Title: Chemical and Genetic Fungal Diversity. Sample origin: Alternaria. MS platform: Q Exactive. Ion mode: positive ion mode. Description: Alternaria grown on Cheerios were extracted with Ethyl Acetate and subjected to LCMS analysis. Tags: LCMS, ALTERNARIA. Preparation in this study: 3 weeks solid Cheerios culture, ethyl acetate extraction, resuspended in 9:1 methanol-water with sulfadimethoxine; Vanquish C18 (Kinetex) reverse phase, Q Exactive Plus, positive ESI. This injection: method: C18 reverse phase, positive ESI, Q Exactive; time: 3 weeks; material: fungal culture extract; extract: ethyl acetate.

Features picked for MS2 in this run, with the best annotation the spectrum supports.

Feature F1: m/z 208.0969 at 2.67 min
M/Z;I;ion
55.0546;30.15;C4H7+ loss of C7H7NO3
59.0494;4.85;C3H7O+ loss of C8H7NO2
80.0495;18.13;C5H6N+ loss of C6H8O3
83.0492;16.91;C5H7O+ loss of C6H7NO2
94.0652;4.76;C6H8N+ loss of C5H6O3
101.0598;69.09;C5H9O2+ loss of C6H5NO
107.0856;4.27;C8H11+ loss of C3H3NO3
108.0444;100.00;C6H6NO+ loss of C5H8O2
120.0808;35.86;C8H10N+ loss of C3H4O3
122.0601;34.89;C7H8NO+ loss of C4H6O2
131.0856;12.72;C10H11+ loss of CH3NO3
134.0965;5.77;C9H12N+ loss of C2H2O3
137.0598;5.24;C8H9O2+ loss of C3H5NO
145.1012;4.88;
148.0757;18.08;C9H10NO+ loss of C2H4O2
149.0962;10.61;C10H13O+ loss of CHNO2
150.0914;23.60;C9H12NO+ loss of C2H2O2
162.0914;23.10;C10H12NO+ loss of CH2O2
180.1020;67.43;C10H14NO2+ loss of CO
181.1056;4.35;
191.1067;6.72;
208.0969;43.04;C11H14NO3+ precursor
Interpretation: Composition C11H14NO3+; not identified further. (p = 0.99)

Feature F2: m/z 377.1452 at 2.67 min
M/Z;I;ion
57.0339;4.02;C3H5O+
69.0337;7.26;C4H5O+
71.0492;2.70;C4H7O+
75.0442;2.27;C3H7O2+
81.0336;2.84;C5H5O+
99.0442;6.21;C5H7O2+
172.0871;3.06;C10H10N3+
243.0879;70.31;C12H11N4O2+ loss of C5H10O4
244.0914;5.82;
359.1355;5.05;C17H19N4O5+ loss of H2O
377.1459;100.00;C17H21N4O6+ precursor
Interpretation: Putatively Riboflavin (C17H20N4O6, [M+H]+): OC(C(O)CO)C(O)Cn1c2nc(=O)[nH]c(=O)c-2nc2cc(C)c(C)cc21. Class: Pteridines and derivatives.

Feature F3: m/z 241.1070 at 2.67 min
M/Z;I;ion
81.0336;17.96;C5H5O+ loss of C7H12O4
107.0856;11.84;C8H11+ loss of C4H6O5
117.0699;100.00;C9H9+ loss of C3H8O5
119.0856;16.06;C9H11+ loss of C3H6O5
121.0648;11.50;C8H9O+ loss of C4H8O4
135.0805;27.15;C9H11O+ loss of C3H6O4
135.1169;12.51;C10H15+ loss of C2H2O5
137.0962;17.38;C9H13O+ loss of C3H4O4
149.0962;13.81;C10H13O+ loss of C2H4O4
149.1326;11.15;
159.1168;10.03;
163.0754;35.52;C10H11O2+ loss of C2H6O3
177.0912;36.69;C11H13O2+ loss of CH2O2 + H2O
177.1273;37.08;
181.0861;14.06;C10H13O3+ loss of C2H4O2
195.1014;44.56;C11H15O3+ loss of CH2O2
198.1125;13.37;
199.1159;47.56;
205.0862;17.35;C12H13O3+ loss of 2 H2O
205.1210;9.99;
223.1318;15.17;
241.1052;10.05;C12H17O5+ precursor
Interpretation: Likely formula C12H16O5 ([M+H]+, ion C12H17O5+). (p = 0.95).
Ranked candidates for C12H16O5 [M+H]+: 2-carboxyethyl-5-furanpentanoic acid, O=C(O)CCCCc1ccc(CCC(=O)O)o1 (0.18); 3-methyl-5-carboxypropyl-2-furanpropanoic acid, Cc1cc(CCCC(=O)O)oc1CCC(=O)O (0.04); something else (0.78)

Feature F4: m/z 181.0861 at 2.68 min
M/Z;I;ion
55.0546;2.57;C4H7+ loss of C6H6O3
79.0542;2.76;C6H7+ loss of C4H6O3
80.0495;7.29;
91.0542;3.35;C7H7+ loss of C3H6O3
93.0699;21.73;C7H9+ loss of C3H4O3
95.0492;3.93;C6H7O+ loss of C4H6O2
97.0648;2.31;C6H9O+ loss of C4H4O2
101.0598;3.59;C5H9O2+ loss of C5H4O
107.0856;8.25;C8H11+ loss of C2H2O3
109.0648;8.21;C7H9O+ loss of C3H4O2
111.0805;2.77;C7H11O+ loss of C3H2O2
117.0699;6.15;C9H9+ loss of CH2O2 + H2O
121.0648;31.79;C8H9O+ loss of C2H4O2
122.0734;6.12;C8H10O+•
123.0441;8.73;C7H7O2+ loss of C3H6O
135.0805;22.27;C9H11O+ loss of CH2O2
136.0840;1.66;
139.0754;12.37;C8H11O2+ loss of C2H2O
145.0648;4.82;C10H9O+ loss of 2 H2O
150.0914;5.60;
163.0753;18.08;C10H11O2+ loss of H2O
181.0858;100.00;C10H13O3+ precursor
Interpretation: Composition C10H13O3+; not identified further. (p = 1.00)

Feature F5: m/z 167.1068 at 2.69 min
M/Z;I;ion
79.0543;23.18;C6H7+ loss of C4H8O2
84.9598;94.38;
85.0284;7.39;C4H5O2+ loss of C6H10
93.0700;24.84;C7H9+ loss of C3H6O2
97.0649;7.82;C6H9O+ loss of C4H6O
102.9703;26.86;
105.0700;16.32;C8H9+ loss of C2H6O2
107.0856;100.00;C8H11+ loss of C2H4O2
108.0889;7.15;
120.9809;15.32;
121.0649;8.18;C8H9O+ loss of C2H6O
121.0761;7.27;
121.1012;38.50;C9H13+ loss of CH2O2
124.0758;9.85;
125.0234;9.52;
125.0598;14.29;C7H9O2+ loss of C3H6
131.0857;7.59;C10H11+ loss of 2 H2O
143.9969;12.18;
149.0961;47.24;C10H13O+ loss of H2O
149.1075;11.08;
150.0909;17.37;
167.1064;47.36;C10H15O2+ precursor
Interpretation: Composition C10H15O2+; not identified further. (p = 1.00)

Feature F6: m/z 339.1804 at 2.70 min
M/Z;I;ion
72.0809;65.72;
114.0915;59.23;
121.1012;28.08;C9H13+
123.0441;61.18;C7H7O2+
139.0728;53.91;
151.0728;90.23;
163.1118;83.59;C11H15O+ loss of C7H12O5
165.0884;93.16;
179.1062;29.69;C11H15O2+ loss of C7H12O4
181.1222;53.17;C11H17O2+ loss of C7H10O4
183.0992;27.10;
193.0974;63.92;
195.0995;73.34;
215.1253;68.51;
227.1251;31.64;
257.1542;38.72;C17H21O2+ loss of CH6O4
267.1382;47.09;C18H19O2+ loss of H8O4
274.1051;55.66;
285.1487;79.05;C18H21O3+ loss of 3 H2O
303.1594;87.45;C18H23O4+ loss of 2 H2O
321.1706;100.00;C18H25O5+ loss of H2O
339.1794;94.87;C18H27O6+ precursor
Interpretation: Composition C18H27O6+; not identified further. This ion alone may not settle the call. (p = 0.93)

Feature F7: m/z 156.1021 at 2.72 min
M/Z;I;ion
55.0546;4.16;C4H7+ loss of C4H7NO2
58.0655;10.73;C3H8N+ loss of C5H6O2
67.0544;4.21;C5H7+ loss of C3H7NO2
69.0700;13.11;C5H9+ loss of C3H5NO2
83.0856;18.48;C6H11+ loss of C2H3NO2
85.1013;4.58;C6H13+ loss of C2HNO2
86.0965;18.47;C5H12N+ loss of C3H2O2
97.0285;3.62;
97.0649;5.18;C6H9O+ loss of C2H5NO
111.0805;8.17;C7H11O+ loss of CH3NO
115.9642;3.04;
128.1071;100.00;C7H14NO+ loss of CO
129.1105;5.13;
139.0755;4.41;C8H11O2+ loss of NH3
156.1020;62.74;C8H14NO2+ precursor
Interpretation: Likely formula C8H13NO2 ([M+H]+, ion C8H14NO2+). (p = 0.95).
Ranked candidates for C8H13NO2 [M+H]+: Bemegride, CCC1(C)CC(=O)NC(=O)C1 (0.09); 3-hydroxy-2-(2-methylpropyl)-1,2-dihydropyrrol-5-one, CC(C)CC1NC(=O)C=C1O (0.09); 3-butan-2-ylpyrrolidine-2,5-dione, CCC(C)C1CC(=O)NC1=O (0.09); something else (0.73)

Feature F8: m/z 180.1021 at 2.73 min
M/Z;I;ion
55.0546;6.16;C4H7+ loss of C6H7NO2
80.0495;28.42;C5H6N+ loss of C5H8O2
83.0492;4.22;C5H7O+ loss of C5H7NO
93.0700;5.28;C7H9+ loss of C3H5NO2
94.0652;2.75;C6H8N+ loss of C4H6O2
95.0492;2.28;C6H7O+ loss of C4H7NO
101.0598;13.28;C5H9O2+ loss of C5H5N
107.0856;2.98;C8H11+ loss of C2H3NO2
109.0648;2.13;C7H9O+ loss of C3H5NO
117.0699;1.81;C9H9+ loss of CH5NO2
120.0445;1.62;C7H6NO+ loss of C3H8O
120.0809;2.06;C8H10N+ loss of C2H4O2
121.0649;10.18;C8H9O+ loss of C2H5NO
123.0441;4.42;C7H7O2+ loss of C3H7N
134.0965;1.75;C9H12N+ loss of CH2O2
135.0807;6.06;C9H11O+ loss of CH3NO
139.0755;2.98;C8H11O2+ loss of C2H3N
150.0915;20.74;C9H12NO+ loss of CH2O
151.0949;1.51;
162.0913;1.47;C10H12NO+ loss of H2O
163.0753;4.86;C10H11O2+ loss of NH3
180.1020;100.00;C10H14NO2+ precursor
Interpretation: Composition C10H14NO2+; not identified further. (p = 0.99)

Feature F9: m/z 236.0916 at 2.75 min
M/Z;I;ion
114.0551;2.64;C5H8NO2+ loss of C7H6O2
146.0965;2.60;C10H12N+ loss of C2H2O4
148.0757;4.07;C9H10NO+ loss of C3H4O3
151.0389;2.46;C8H7O3+ loss of C4H7NO
153.0658;2.75;
162.0910;3.16;C10H12NO+ loss of C2H2O3
175.0752;2.13;
189.0907;3.41;
190.0857;4.49;C11H12NO2+ loss of CH2O2
191.0703;4.35;C11H11O3+ loss of CH3NO
191.0942;2.39;
192.0654;6.49;C10H10NO3+ loss of C2H4O
192.1019;6.77;C11H14NO2+ loss of CO2
193.0496;2.82;C10H9O4+ loss of C2H5N
195.0655;6.27;C10H11O4+ loss of C2H3N
196.0970;2.59;
208.0971;2.34;C11H14NO3+ loss of CO
217.0853;5.71;
218.0812;54.79;C12H12NO3+ loss of H2O
219.0648;3.11;C12H11O4+ loss of NH3
219.0847;3.29;
236.0914;100.00;C12H14NO4+ precursor
Interpretation: Composition C12H14NO4+; not identified further. (p = 0.98)

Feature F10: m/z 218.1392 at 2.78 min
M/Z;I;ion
69.0700;3.83;
86.0965;100.00;C5H12N+ loss of C5H8O4
87.0441;12.65;C4H7O2+ loss of C6H13NO2
87.0998;3.32;
130.0864;4.83;C6H12NO2+ loss of C4H8O2
132.1020;43.14;C6H14NO2+ loss of C4H6O2
145.0759;5.17;
150.0775;6.12;
154.1226;4.61;C9H16NO+ loss of CH2O2 + H2O
159.0917;3.08;
160.0758;5.16;
164.0231;3.68;
172.0759;5.38;
172.1333;71.29;C9H18NO2+ loss of CH2O2
173.1368;4.14;
191.0703;3.41;
200.1282;4.55;C10H18NO3+ loss of H2O
218.1391;12.23;C10H20NO4+ precursor
Interpretation: Level 3: related to the [M+H]+ ion of 3-hydroxybutyroyl 2-aminopentanoic acid, CCCC(NC(=O)CC(C)O)C(=O)O, with +CH2 (+14.0157 Da). (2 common, 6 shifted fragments) That gives C10H19NO4 ([M+H]+). Reads as one more CH2 (methylated form or homolog). The link is tentative.

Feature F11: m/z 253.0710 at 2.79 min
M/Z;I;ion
125.0598;3.31;
151.0391;38.89;C8H7O3+ loss of C4H6O3
161.0598;9.70;C10H9O2+ loss of C2H4O4
167.0703;5.57;C9H11O3+ loss of C3H2O3
193.0497;13.77;C10H9O4+ loss of C2H4O2
235.0602;100.00;C12H11O5+ loss of H2O
236.0638;7.53;
253.0707;3.80;C12H13O6+ precursor
Interpretation: Likely formula C12H12O6 ([M+H]+, ion C12H13O6+). (p = 0.99).
Ranked candidates for C12H12O6 [M+H]+: Cc1cc(O)cc2c1C(=O)CC(O)(CC(=O)O)O2 (in silico) (0.10); 5-(2,4-dihydroxy-6-methylphenyl)-3,5-dioxopentanoic acid, Cc1cc(O)cc(O)c1C(=O)CC(=O)CC(=O)O (0.06); CC1(O)CC(=O)c2c(CC(=O)O)cc(O)cc2O1 (in silico) (0.06); something else (0.78)

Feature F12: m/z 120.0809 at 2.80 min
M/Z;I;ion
53.0390;0.57;
60.0446;0.63;
61.0109;0.67;
65.0388;1.72;C5H5+ loss of C3H5N
79.0544;1.22;C6H7+ loss of C2H3N
91.0543;6.02;C7H7+ loss of CH3N
92.0496;10.41;C6H6N+ loss of C2H4
93.0700;11.33;C7H9+ loss of HCN
95.0492;1.47;
103.0543;17.80;C8H7+ loss of NH3
104.0574;0.81;
120.0809;100.00;C8H10N+ precursor
Interpretation: Composition C8H10N+; not identified further. May be an in-source fragment. (p = 1.00)

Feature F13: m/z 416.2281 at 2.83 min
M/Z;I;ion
81.0700;9.91;C6H9+
84.0808;6.73;C5H10N+
89.0598;6.45;C4H9O2+
102.0914;7.26;C5H12NO+
115.0390;6.91;C5H7O3+
123.1169;37.62;C9H15+
133.0860;3.66;
145.0497;5.50;C6H9O4+
159.0654;21.55;C7H11O4+
176.0921;5.59;C7H14NO4+
202.1075;33.59;C9H16NO4+
216.1232;100.00;C10H18NO4+
217.1267;8.36;
242.1390;4.50;C12H20NO4+ loss of C8H14O4
351.1492;3.77;
416.2280;67.82;C20H34NO8+ precursor
Interpretation: Likely formula C20H33NO8 ([M+H]+, ion C20H34NO8+). (p = 0.95)

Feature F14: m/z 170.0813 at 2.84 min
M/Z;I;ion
58.0655;2.65;C3H8N+ loss of C5H4O3
69.0700;1.91;
72.0445;3.19;C3H6NO+ loss of C5H6O2
81.0700;1.88;
83.0492;4.49;C5H7O+ loss of C3H5NO2
86.0601;2.50;C4H8NO+ loss of C4H4O2
86.0965;2.70;C5H12N+ loss of C3O3
89.0710;5.40;
97.0649;3.24;C6H9O+ loss of C2H3NO2
100.0758;3.88;C5H10NO+ loss of C3H2O2
107.0492;4.07;C7H7O+ loss of CH5NO2
111.0441;12.48;C6H7O2+ loss of C2H5NO
124.0759;3.29;C7H10NO+ loss of CH2O2
125.0598;33.35;C7H9O2+ loss of CH3NO
128.0707;7.72;C6H10NO2+ loss of C2H2O
143.0704;28.25;C7H11O3+ loss of HCN
148.0185;2.26;
152.0707;14.88;C8H10NO2+ loss of H2O
153.0547;52.00;C8H9O3+ loss of NH3
153.0899;2.01;
154.0581;2.95;
170.0813;100.00;C8H12NO3+ precursor
Interpretation: Composition C8H12NO3+; not identified further. (p = 0.97)

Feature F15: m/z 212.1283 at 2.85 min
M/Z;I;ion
57.0702;3.62;C4H9+ loss of C7H9NO3
86.0964;1.64;
107.0856;1.81;
127.0390;2.35;C6H7O3+ loss of C5H11N
128.0707;2.34;C6H10NO2+ loss of C5H8O
129.0546;2.38;C6H9O3+ loss of C5H9N
135.0806;1.65;
139.0391;2.19;C7H7O3+ loss of C4H11N
140.0342;3.47;C6H6NO3+ loss of C5H12
140.0706;1.58;
152.1070;10.35;C9H14NO+ loss of C2H4O2
153.0911;1.69;
156.0656;4.91;C7H10NO3+ loss of C4H8
167.1067;6.82;C10H15O2+ loss of CH3NO
170.0812;2.26;C8H12NO3+ loss of C3H6
180.1020;47.02;C10H14NO2+ loss of CH4O
181.1055;3.24;
184.1332;2.92;C10H18NO2+ loss of CO
185.1174;4.79;C10H17O3+ loss of HCN
194.1176;2.98;C11H16NO2+ loss of H2O
195.0920;3.29;
212.1282;100.00;C11H18NO3+ precursor
Interpretation: Composition C11H18NO3+; not identified further. (p = 1.00)

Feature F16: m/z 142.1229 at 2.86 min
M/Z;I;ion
55.0546;7.51;C4H7+ loss of C4H9NO
60.0447;100.00;C2H6NO+ loss of C6H10
83.0856;29.13;C6H11+ loss of C2H5NO
125.0235;5.33;
142.1228;82.42;C8H16NO+ precursor
Interpretation: Likely formula C8H15NO ([M+H]+, ion C8H16NO+). (p = 0.93).
Ranked candidates for C8H15NO [M+H]+: N-Cyclohexylacetamide, CC(=O)NC1CCCCC1 (0.47); something else (0.53)

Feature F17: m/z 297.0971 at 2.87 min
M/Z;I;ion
113.0234;3.09;
125.0598;3.56;
151.0391;40.80;C8H7O3+ loss of C6H10O4
191.0704;22.50;C11H11O3+ loss of C3H6O4
193.0977;5.66;
215.0708;3.01;
219.0654;12.01;C12H11O4+ loss of C2H6O3
243.0654;7.21;C14H11O4+ loss of 3 H2O
256.2640;3.19;
261.0760;25.27;C14H13O5+ loss of 2 H2O
279.0865;100.00;C14H15O6+ loss of H2O
279.2313;3.10;
280.0902;8.18;
Interpretation: Likely formula C14H16O7 ([M+H]+, ion C14H17O7+). (p = 0.98).
Ranked candidates for C14H16O7 [M+H]+: Cc1cc(O)cc2c1C(=O)CC(O)(CC(O)CC(=O)O)O2 (in silico) (0.10); CC(=O)Oc1cc(O)c(C)cc1C(=O)CC(O)CC(=O)O (0.09); something else (0.81)

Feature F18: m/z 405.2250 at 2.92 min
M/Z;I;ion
163.0365;2.67;
247.1670;24.32;C14H24NaO2+ loss of C7H10O4
265.1777;2.69;
341.2088;2.93;
386.2018;2.45;
387.2141;76.66;C21H32NaO5+ loss of H2O
388.2176;11.60;
405.2248;100.00;C21H34NaO6+ precursor
Interpretation: Likely formula C21H34O6 ([M+Na]+, ion C21H34NaO6+). Likely class: Prenol lipids. (p = 0.95)

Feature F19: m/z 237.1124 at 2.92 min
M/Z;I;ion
99.0441;12.90;C5H7O2+ loss of C8H10O2
105.0700;5.51;C8H9+ loss of C5H8O4
119.0856;5.78;C9H11+ loss of C4H6O4
131.0856;24.77;C10H11+ loss of C3H6O4
134.0965;10.32;
137.0599;7.31;C8H9O2+ loss of C5H8O2
145.1013;36.57;C11H13+ loss of C2H4O4
149.0961;13.89;C10H13O+ loss of C3H4O3
152.0424;5.88;
159.0805;22.64;C11H11O+ loss of C2H6O3
163.1117;25.33;C11H15O+ loss of C2H2O3
173.0962;96.60;C12H13O+ loss of CH2O2 + H2O
174.1002;5.74;
177.0908;20.93;C11H13O2+ loss of C2H4O2
191.1067;100.00;C12H15O2+ loss of CH2O2
196.0968;20.50;
197.0810;19.04;C10H13O4+ loss of C3H4
201.0910;26.67;C13H13O2+ loss of 2 H2O
209.1172;29.86;C12H17O3+ loss of CO
219.0666;10.81;
219.1013;44.03;C13H15O3+ loss of H2O
237.1132;11.93;C13H17O4+ precursor
Interpretation: Composition C13H17O4+; not identified further. (p = 1.00)

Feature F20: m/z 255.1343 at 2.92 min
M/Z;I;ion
100.0393;2.55;C4H6NO2+ loss of C8H13NO2
142.0500;6.29;C6H8NO3+ loss of C6H11NO
145.1012;2.48;C11H13+ loss of CH6N2O4
150.1278;3.46;C10H16N+ loss of C2H3NO4
164.1068;3.21;C10H14NO+ loss of C2H5NO3
173.0961;7.12;
177.0910;2.50;C11H13O2+ loss of CH6N2O2
180.1019;5.49;C10H14NO2+ loss of C2H5NO2
182.1176;5.24;C10H16NO2+ loss of C2H3NO2
191.1067;14.45;
198.0636;5.34;C8H10N2O4+•
198.1125;19.58;C10H16NO3+ loss of C2H3NO
201.0911;2.73;
209.1144;2.81;
209.1285;9.78;C11H17N2O2+ loss of CH2O2
210.1125;42.21;C11H16NO3+ loss of CH3NO
211.1440;2.44;C11H19N2O2+ loss of CO2
219.1016;7.77;
227.1390;12.84;C11H19N2O3+ loss of CO
237.1109;4.05;
238.1074;14.39;C12H16NO4+ loss of NH3
255.1341;100.00;C12H19N2O4+ precursor
Interpretation: Likely formula C12H18N2O4 ([M+H]+, ion C12H19N2O4+). (p = 0.86)

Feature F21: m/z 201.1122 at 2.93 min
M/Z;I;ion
79.0543;23.52;C6H7+ loss of C4H10O4
81.0700;11.80;C6H9+ loss of C4H8O4
93.0699;26.54;C7H9+ loss of C3H8O4
95.0856;12.96;C7H11+ loss of C3H6O4
97.0649;8.64;C6H9O+ loss of C4H8O3
102.0914;9.22;
109.1012;20.75;C8H13+ loss of C2H4O4
119.0856;25.46;C9H11+ loss of CH6O4
121.1012;16.99;C9H13+ loss of CH4O4
123.0442;9.98;C7H7O2+ loss of C3H10O2
123.0805;10.90;C8H11O+ loss of C2H6O3
137.0962;34.50;C9H13O+ loss of CH2O2 + H2O
145.0495;16.10;C6H9O4+ loss of C4H8
147.0805;26.51;C10H11O+ loss of 3 H2O
154.0948;9.75;
155.0965;11.67;
155.1071;10.76;C9H15O2+ loss of CH2O2
157.0582;9.92;
165.0911;100.00;C10H13O2+ loss of 2 H2O
173.0960;26.64;
183.1023;68.02;C10H15O3+ loss of H2O
201.1126;40.99;C10H17O4+ precursor
Interpretation: Composition C10H17O4+; not identified further. (p = 1.00)

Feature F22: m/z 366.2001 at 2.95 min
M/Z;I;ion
109.1014;1.65;
121.1012;1.68;
123.0441;3.47;C7H7O2+
151.0729;2.20;C7H12NaO2+
165.0999;44.58;C7H14N2NaO+
166.0839;15.93;C7H13NNaO2+
166.1034;2.20;
177.1005;1.84;C8H14N2NaO+ loss of C8H15NO4
189.1636;2.39;C14H21+ loss of C2H8N3NaO5
196.0944;11.76;C8H15NNaO3+ loss of C8H14N2O2
211.1054;34.33;C8H16N2NaO3+ loss of C8H13NO2
212.1088;1.35;
267.1682;1.69;
279.0603;8.53;
311.2008;1.59;
323.0499;5.91;
329.2112;4.30;
330.2139;1.34;
347.2208;2.80;
366.1993;100.00;C16H29N3NaO5+ precursor
Interpretation: Likely formula C16H29N3O5 ([M+Na]+, ion C16H29N3NaO5+). Likely class: Carboxylic acids and derivatives. (p = 0.98).
Ranked candidates for C16H29N3O5 [M+Na]+: CC(=O)NCCCCC(NC(=O)C(CC(C)C)NC(C)=O)C(=O)O (in silico) (0.11); CCC(C)C(NC(C)=O)C(=O)NC(CCCCNC(C)=O)C(=O)O (in silico) (0.05); something else (0.84)

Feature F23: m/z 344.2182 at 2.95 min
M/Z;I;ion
84.0808;18.09;C5H10N+
86.0965;37.21;C5H12N+
126.0914;92.04;C7H12NO+
127.0948;3.60;
128.1071;15.91;C7H14NO+
143.1180;12.81;C7H15N2O+
153.0884;3.17;
156.1019;5.72;C8H14NO2+ loss of C8H16N2O3
165.0887;3.17;
189.1235;100.00;C8H17N2O3+ loss of C8H13NO2
190.1269;4.16;
195.0999;3.03;
199.1806;11.57;C11H23N2O+ loss of C5H7NO4
227.1756;7.74;C12H23N2O2+ loss of C4H7NO3
231.0650;3.59;
257.0239;3.49;
303.0827;7.04;
Interpretation: Likely formula C16H29N3O5 ([M+H]+, ion C16H30N3O5+). Likely class: Carboxylic acids and derivatives. (p = 0.99).
Ranked candidates for C16H29N3O5 [M+H]+: CC(=O)NCCCCC(NC(=O)C(CC(C)C)NC(C)=O)C(=O)O (in silico) (0.15); CCC(C)C(NC(C)=O)C(=O)NC(CCCCNC(C)=O)C(=O)O (in silico) (0.04); something else (0.81)

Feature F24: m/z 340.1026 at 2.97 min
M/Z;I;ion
116.0706;7.42;
139.0727;3.23;
165.0547;6.71;C9H9O3+ loss of C6H9NO5
191.0703;3.66;
193.0495;4.72;C10H9O4+ loss of C5H9NO4
193.0976;4.80;
219.0652;36.47;C12H11O4+ loss of C3H7NO4
221.0445;21.00;C11H9O5+ loss of C4H9NO3
233.0810;4.19;C13H13O4+ loss of C2H5NO4
245.0444;3.11;
261.0760;3.13;
263.0551;99.85;C13H11O6+ loss of C2H7NO2
264.0584;8.71;
277.0708;3.68;
305.0655;100.00;C15H13O7+ loss of H2O + NH3
306.0690;10.11;
323.0760;30.98;C15H15O8+ loss of NH3
Interpretation: Composition C15H18NO8+; not identified further. (p = 1.00)

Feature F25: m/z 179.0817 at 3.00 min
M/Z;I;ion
56.9651;4.11;
58.0654;2.21;C3H8N+ loss of C6H3NO2
91.0542;2.08;C7H7+ loss of C2H4N2O2
95.0492;3.46;C6H7O+ loss of C3H4N2O
105.0699;4.75;C8H9+ loss of CH2N2O2
116.0020;1.96;
119.0492;6.47;C8H7O+ loss of CH4N2O
119.0856;2.62;
120.0446;6.61;C7H6NO+ loss of C2H5NO
121.0648;10.17;C8H9O+ loss of CH2N2O
133.0647;7.10;
133.1012;2.26;
135.0916;4.24;C8H11N2+ loss of CO2
137.0597;2.04;C8H9O2+ loss of CH2N2
138.0552;1.97;C7H8NO2+ loss of C2H3N
138.0914;3.50;
151.0754;2.24;
152.1070;4.97;
157.0573;1.90;
161.0594;14.89;
161.0710;19.89;C9H9N2O+ loss of H2O
179.0821;100.00;C9H11N2O2+ precursor
Interpretation: Composition C9H11N2O2+; not identified further. (p = 1.00)
